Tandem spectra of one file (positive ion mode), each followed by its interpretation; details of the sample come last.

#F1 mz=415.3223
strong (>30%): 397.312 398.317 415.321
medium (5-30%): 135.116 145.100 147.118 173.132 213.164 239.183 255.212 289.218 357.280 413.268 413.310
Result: Composition C27H43O3+; not identified further. Likely class: Steroids and steroid derivatives. Estimated probability 1.00. It comes off at 5.9 min.
Peaks: 135.116: C10H15+; 145.100: C11H13+; 147.118: C11H15+; 173.132: C13H17+; 213.164: C16H21+; 255.212: C19H27+; 357.280: C24H37O2+ (C3H6O lost); 397.312: C27H41O2+ (H2O lost); 415.321: precursor

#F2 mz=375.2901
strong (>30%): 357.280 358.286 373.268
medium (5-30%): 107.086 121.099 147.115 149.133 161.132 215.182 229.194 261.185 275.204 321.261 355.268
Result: Composition C24H39O3+; not identified further. Likely class: Steroids and steroid derivatives. Estimated probability 1.00. It comes off at 5.9 min.
Peaks: 107.086: C8H11+; 149.133: C11H17+; 161.132: C12H17+; 229.194: C17H25+; 261.185: C17H25O2+; 357.280: C24H37O2+ (H2O lost)

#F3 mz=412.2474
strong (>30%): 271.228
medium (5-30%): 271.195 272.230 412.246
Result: lysophosphatidylethanolamine; LPE 13:0; C18H38NO7P; [M+H]+. The spectrum gives chain length, not branching or attachment site. It comes off at 6.1 min.

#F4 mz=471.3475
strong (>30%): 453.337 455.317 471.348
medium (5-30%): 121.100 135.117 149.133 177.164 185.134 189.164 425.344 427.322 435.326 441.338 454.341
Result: Composition C30H47O4+; not identified further. Estimated probability 1.00. It comes off at 6.1 min.
Peaks: 121.100: C9H13+; 135.117: C10H15+; 149.133: C11H17+; 177.164: C13H21+; 189.164: C14H21+; 427.322: C28H43O3+ (C2H4O lost); 435.326: C30H43O2+ (2 H2O lost); 441.338: C29H45O3+ (CH2O lost); 453.337: C30H45O3+ (H2O lost); 455.317: C29H43O4+ (CH4 lost); 471.348: precursor

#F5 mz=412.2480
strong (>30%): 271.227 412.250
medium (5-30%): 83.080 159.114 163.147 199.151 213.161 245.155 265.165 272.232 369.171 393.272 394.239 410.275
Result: Lipid: LPE 13:0 (C18H38NO7P, [M+H]+). It comes off at 6.1 min.
Peaks: 163.147: C12H19+; 245.155: C16H21O2+; 271.227: C16H31O3+; 412.250: precursor

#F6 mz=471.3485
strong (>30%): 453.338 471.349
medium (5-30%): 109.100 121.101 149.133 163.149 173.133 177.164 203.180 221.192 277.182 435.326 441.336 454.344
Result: Composition C30H47O4+; not identified further. Estimated probability 1.00. It comes off at 6.1 min.
Peaks: 109.100: C8H13+; 121.101: C9H13+; 149.133: C11H17+; 163.149: C12H19+; 173.133: C13H17+; 177.164: C13H21+; 435.326: C30H43O2+ (2 H2O lost); 441.336: C29H45O3+ (CH2O lost); 453.338: C30H45O3+ (H2O lost); 471.349: precursor

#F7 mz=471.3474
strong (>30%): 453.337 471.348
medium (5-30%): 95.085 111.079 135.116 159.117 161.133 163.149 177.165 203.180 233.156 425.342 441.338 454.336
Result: Composition C30H47O4+; not identified further. Estimated probability 1.00. It comes off at 6.2 min.
Peaks: 95.085: C7H11+; 135.116: C10H15+; 159.117: C12H15+; 161.133: C12H17+; 163.149: C12H19+; 203.180: C15H23+; 425.342: C29H45O2+ (CH2O2 lost); 441.338: C29H45O3+ (CH2O lost); 453.337: C30H45O3+ (H2O lost); 471.348: precursor

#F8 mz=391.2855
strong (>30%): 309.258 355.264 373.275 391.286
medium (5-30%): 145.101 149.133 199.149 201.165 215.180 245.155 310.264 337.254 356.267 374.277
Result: Level 3: C24H38O4 | [M+H]+ | 12-Ketolithocholic acid or isomer | CC(CCC(=O)O)C1CCC2C3CCC4CC(O)CCC4(C)C3CC(=O)C12C. It comes off at 6.3 min.
Peaks: 145.101: C11H13+; 149.133: C11H17+; 199.149: C15H19+; 215.180: C16H23+; 245.155: C16H21O2+; 309.258: C23H33+ (CH6O4 lost); 337.254: C24H33O+ (3 H2O lost); 355.264: C24H35O2+ (2 H2O lost); 373.275: C24H37O3+ (H2O lost); 391.286: precursor

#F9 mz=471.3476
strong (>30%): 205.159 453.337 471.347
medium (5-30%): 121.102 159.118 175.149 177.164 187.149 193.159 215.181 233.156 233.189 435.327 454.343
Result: Composition C30H47O4+; not identified further. Likely class: Prenol lipids. Estimated probability 1.00. It comes off at 6.4 min.
Peaks: 121.102: C9H13+; 159.118: C12H15+; 175.149: C13H19+; 177.164: C13H21+; 187.149: C14H19+; 193.159: C13H21O+; 205.159: C14H21O+; 233.189: C16H25O+; 435.327: C30H43O2+ (2 H2O lost); 453.337: C30H45O3+ (H2O lost); 471.347: precursor

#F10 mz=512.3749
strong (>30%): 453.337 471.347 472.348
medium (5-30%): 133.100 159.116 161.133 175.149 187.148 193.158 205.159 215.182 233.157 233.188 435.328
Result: Composition C32H50NO4+; not identified further. This ion alone may not settle the call. Estimated probability 0.94. It comes off at 6.4 min.
Peaks: 133.100: C10H13+; 187.148: C14H19+; 193.158: C13H21O+; 205.159: C14H21O+; 435.328: C30H43O2+ (C2H7NO2 lost); 453.337: C30H45O3+ (C2H5NO lost); 471.347: C30H47O4+ (C2H3N lost)

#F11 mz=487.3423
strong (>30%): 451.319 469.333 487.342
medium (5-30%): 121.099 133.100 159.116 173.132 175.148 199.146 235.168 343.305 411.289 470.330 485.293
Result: Composition C30H47O5+; not identified further. Estimated probability 1.00. It comes off at 6.4 min.
Peaks: 133.100: C10H13+; 159.116: C12H15+; 173.132: C13H17+; 175.148: C13H19+; 235.168: C15H23O2+; 411.289: C27H39O3+ (C3H8O2 lost); 451.319: C30H43O3+ (2 H2O lost); 469.333: C30H45O4+ (H2O lost); 487.342: precursor

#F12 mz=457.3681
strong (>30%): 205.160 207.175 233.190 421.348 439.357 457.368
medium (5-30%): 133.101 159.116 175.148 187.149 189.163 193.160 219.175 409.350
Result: Composition C30H49O3+; not identified further. Estimated probability 1.00. It comes off at 6.5 min.
Peaks: 133.101: C10H13+; 175.148: C13H19+; 187.149: C14H19+; 189.163: C14H21+; 205.160: C14H21O+; 207.175: C14H23O+; 219.175: C15H23O+; 233.190: C16H25O+; 421.348: C30H45O+ (2 H2O lost); 439.357: C30H47O2+ (H2O lost); 457.368: precursor

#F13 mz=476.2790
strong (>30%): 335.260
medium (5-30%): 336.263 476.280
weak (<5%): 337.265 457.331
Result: Lipid: LPE 18:3 (C23H42NO7P, [M+H]+). It comes off at 6.7 min.
Peaks: 335.260: C21H35O3+; 476.280: precursor

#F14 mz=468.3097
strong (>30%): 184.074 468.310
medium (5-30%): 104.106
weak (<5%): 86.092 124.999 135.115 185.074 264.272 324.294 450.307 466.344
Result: LPC 14:0, C22H46NO7P, [M+H]+; lysophosphatidylcholine by its class-specific fragments. The spectrum gives chain length, not branching or attachment site. It comes off at 6.7 min.
Peaks: 104.106: C5H14NO+; 124.999: C2H6O4P+; 468.310: precursor

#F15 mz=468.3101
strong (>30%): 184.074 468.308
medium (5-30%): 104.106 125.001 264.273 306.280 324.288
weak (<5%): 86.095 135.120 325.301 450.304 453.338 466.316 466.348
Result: LPC 14:0, C22H46NO7P, [M+H]+; lysophosphatidylcholine by its class-specific fragments. It comes off at 6.7 min.
Peaks: 125.001: C2H6O4P+; 184.074: C5H15NO4P+; 306.280: C20H36NO+; 324.288: C20H38NO2+; 468.308: precursor

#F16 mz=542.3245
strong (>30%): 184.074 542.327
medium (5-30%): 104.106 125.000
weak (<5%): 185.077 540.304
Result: [M+H]+ of LPC 20:5, C28H48NO7P (rule-based lipid annotation). It comes off at 6.9 min.
Peaks: 125.000: C2H6O4P+; 542.327: precursor

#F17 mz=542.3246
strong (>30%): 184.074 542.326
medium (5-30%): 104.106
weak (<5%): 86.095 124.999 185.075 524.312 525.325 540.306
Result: [M+H]+ of LPC 20:5, C28H48NO7P (rule-based lipid annotation). It comes off at 6.9 min.
Peaks: 104.106: C5H14NO+; 124.999: C2H6O4P+; 184.074: C5H15NO4P+; 524.312: C28H47NO6P+ (H2O lost); 542.326: precursor

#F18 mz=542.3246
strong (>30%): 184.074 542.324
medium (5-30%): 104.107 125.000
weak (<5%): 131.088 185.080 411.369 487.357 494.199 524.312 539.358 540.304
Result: Lipid: LPC 20:5 (C28H48NO7P, [M+H]+). It comes off at 6.9 min.
Peaks: 104.107: C5H14NO+; 125.000: C2H6O4P+; 524.312: C28H47NO6P+ (H2O lost); 542.324: precursor

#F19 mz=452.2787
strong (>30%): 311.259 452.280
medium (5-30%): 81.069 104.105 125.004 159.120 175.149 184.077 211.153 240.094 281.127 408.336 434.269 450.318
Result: Precursor ion composition C21H43NO7P+; no structure assigned. It comes off at 7.0 min.
Peaks: 175.149: C13H19+; 311.259: C19H35O3+; 434.269: C21H41NO6P+ (H2O lost); 452.280: precursor

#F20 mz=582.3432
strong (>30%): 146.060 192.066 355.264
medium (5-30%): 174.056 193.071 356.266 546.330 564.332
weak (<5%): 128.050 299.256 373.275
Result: Ion C34H48NO7+, likely [M+H]+ of C34H47NO7; structure open. Likely class: Steroids and steroid derivatives. Estimated probability 0.92. It comes off at 7.1 min.
Chance of each structure for C34H47NO7 [M+H]+: CC(CCC(=O)O)C1CCC2C3C(O)CC4CC(OC(=O)CC5C(=O)Nc6ccccc65)CCC4(C)C3CC(O)C12C (in silico) 17%; something else 83%
Peaks: 146.060: C9H8NO+; 192.066: C10H10NO3+; 299.256: C18H35O3+; 355.264: C24H35O2+; 373.275: C24H37O3+; 564.332: C34H46NO6+ (H2O lost)

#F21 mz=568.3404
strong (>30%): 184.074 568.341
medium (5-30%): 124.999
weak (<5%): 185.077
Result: Composition C30H51NO7P+; not identified further. Estimated probability 0.99. It comes off at 7.2 min.
Peaks: 124.999: C2H6O4P+; 184.074: C5H15NO4P+; 568.341: precursor

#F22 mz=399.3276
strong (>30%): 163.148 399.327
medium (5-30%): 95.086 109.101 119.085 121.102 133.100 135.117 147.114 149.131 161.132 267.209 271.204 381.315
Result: Composition C27H43O2+; not identified further. Estimated probability 0.98. It comes off at 7.3 min.
Peaks: 95.086: C7H11+; 109.101: C8H13+; 119.085: C9H11+; 121.102: C9H13+; 133.100: C10H13+; 135.117: C10H15+; 161.132: C12H17+; 163.148: C12H19+; 271.204: C19H27O+; 381.315: C27H41O+ (H2O lost); 399.327: precursor

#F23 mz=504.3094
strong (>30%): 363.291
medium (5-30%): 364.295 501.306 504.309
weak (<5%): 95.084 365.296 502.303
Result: lysophosphatidylethanolamine; LPE 20:3; C25H46NO7P; [M+H]+. It comes off at 7.4 min.
Peaks: 363.291: C23H39O3+; 504.309: precursor

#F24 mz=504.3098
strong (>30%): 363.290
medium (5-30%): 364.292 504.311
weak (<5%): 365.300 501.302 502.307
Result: Fragments are those of a lysophosphatidylethanolamine. Mass fits LPE 20:3, C25H46NO7P, as [M+H]+. It comes off at 7.5 min.
Peaks: 363.290: C23H39O3+; 504.311: precursor

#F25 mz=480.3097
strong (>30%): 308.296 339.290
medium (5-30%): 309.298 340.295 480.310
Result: Lipid: LPE 18:1 (C23H46NO7P, [M+H]+). It comes off at 7.6 min.
Peaks: 308.296: C20H38NO+; 339.290: C21H39O3+; 480.310: precursor

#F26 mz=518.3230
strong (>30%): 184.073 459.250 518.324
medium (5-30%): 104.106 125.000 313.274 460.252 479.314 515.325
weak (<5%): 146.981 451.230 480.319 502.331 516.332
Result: Composition C24H50NNaO7P+; not identified further. Likely class: Glycerophospholipids. Estimated probability 1.00. It comes off at 7.6 min.
Peaks: 104.106: C5H14NO+; 146.981: C2H5NaO4P+; 313.274: C19H37O3+; 459.250: C21H41NaO7P+ (C3H9N lost); 479.314: C24H48O7P+ (H2NNa lost); 518.324: precursor

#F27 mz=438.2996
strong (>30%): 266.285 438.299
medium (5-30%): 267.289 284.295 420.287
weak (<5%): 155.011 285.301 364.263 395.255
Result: [M+H]+ of C21H44NO6P. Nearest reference: LPE O-16:1; the fit is partial. Belongs to ether lysophosphatidylethanolamine. It comes off at 7.7 min.
Peaks: 155.011: C3H8O5P+; 266.285: C18H36N+; 284.295: C18H38NO+; 420.287: C21H43NO5P+ (H2O lost); 438.299: precursor

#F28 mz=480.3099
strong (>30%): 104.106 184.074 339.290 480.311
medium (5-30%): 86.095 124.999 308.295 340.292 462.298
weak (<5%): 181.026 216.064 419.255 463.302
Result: Composition C23H47NO7P+; not identified further. Likely class: Glycerophospholipids. Estimated probability 1.00. It comes off at 7.8 min.
Peaks: 104.106: C5H14NO+; 124.999: C2H6O4P+; 181.026: C5H10O5P+; 184.074: C5H15NO4P+; 216.064: C5H15NO6P+; 308.295: C20H38NO+; 339.290: C21H39O3+; 419.255: C21H40O6P+ (C2H7NO lost); 462.298: C23H45NO6P+ (H2O lost); 480.311: precursor

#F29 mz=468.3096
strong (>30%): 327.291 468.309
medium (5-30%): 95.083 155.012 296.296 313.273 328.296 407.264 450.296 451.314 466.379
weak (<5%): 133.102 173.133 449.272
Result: LPE 17:0, C22H46NO7P, [M+H]+; lysophosphatidylethanolamine by its class-specific fragments. It comes off at 7.8 min.
Peaks: 133.102: C10H13+; 173.133: C13H17+; 296.296: C19H38NO+; 313.273: C19H37O3+; 327.291: C20H39O3+; 450.296: C22H45NO6P+ (H2O lost); 468.309: precursor

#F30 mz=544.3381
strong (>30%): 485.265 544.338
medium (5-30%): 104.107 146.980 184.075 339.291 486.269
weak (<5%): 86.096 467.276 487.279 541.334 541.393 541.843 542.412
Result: Ion C26H52NNaO7P+, likely [M+Na]+ of C26H52NO7P; structure open. Likely class: Glycerophospholipids. Estimated probability 0.94. It comes off at 7.9 min.
Peaks: 86.096: C5H12N+; 104.107: C5H14NO+; 184.075: C12H10NO+; 339.291: C21H39O3+; 485.265: C23H43NaO7P+ (C3H9N lost); 487.279: C23H45NaO7P+ (C3H7N lost); 544.338: precursor

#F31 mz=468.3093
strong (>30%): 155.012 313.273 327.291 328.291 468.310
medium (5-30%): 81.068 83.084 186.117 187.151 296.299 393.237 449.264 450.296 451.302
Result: LPE 17:0, C22H46NO7P, [M+H]+; lysophosphatidylethanolamine by its class-specific fragments. It comes off at 7.9 min.
Peaks: 313.273: C19H37O3+; 450.296: C22H45NO6P+ (H2O lost); 468.310: precursor

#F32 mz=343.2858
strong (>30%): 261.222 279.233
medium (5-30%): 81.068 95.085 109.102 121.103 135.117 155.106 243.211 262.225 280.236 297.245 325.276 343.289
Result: Composition C20H39O4+; not identified further. This ion alone may not settle the call. Estimated probability 0.91. It comes off at 7.9 min.
Peaks: 95.085: C7H11+; 109.102: C8H13+; 135.117: C10H15+; 155.106: C9H15O2+; 243.211: C18H27+; 261.222: C18H29O+ (C2H10O3 lost); 279.233: C18H31O2+ (C2H8O2 lost)

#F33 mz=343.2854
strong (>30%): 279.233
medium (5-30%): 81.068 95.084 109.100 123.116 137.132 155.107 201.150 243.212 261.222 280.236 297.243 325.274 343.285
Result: Ion C20H39O4+, likely [M+H]+ of C20H38O4; structure open. Estimated probability 0.83. It comes off at 7.9 min.
Peaks: 123.116: C9H15+; 137.132: C10H17+; 155.107: C9H15O2+; 243.212: C18H27+; 261.222: C18H29O+ (C2H10O3 lost); 279.233: C18H31O2+ (C2H8O2 lost); 297.243: C18H33O3+ (C2H6O lost); 325.274: C20H37O3+ (H2O lost); 343.285: precursor

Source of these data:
Sample origin: Mus musculus
Acquired on: maXis
Preparation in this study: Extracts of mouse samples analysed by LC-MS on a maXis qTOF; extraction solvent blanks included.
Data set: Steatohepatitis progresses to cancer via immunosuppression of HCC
Keywords: HCC, NAFLD, NASH
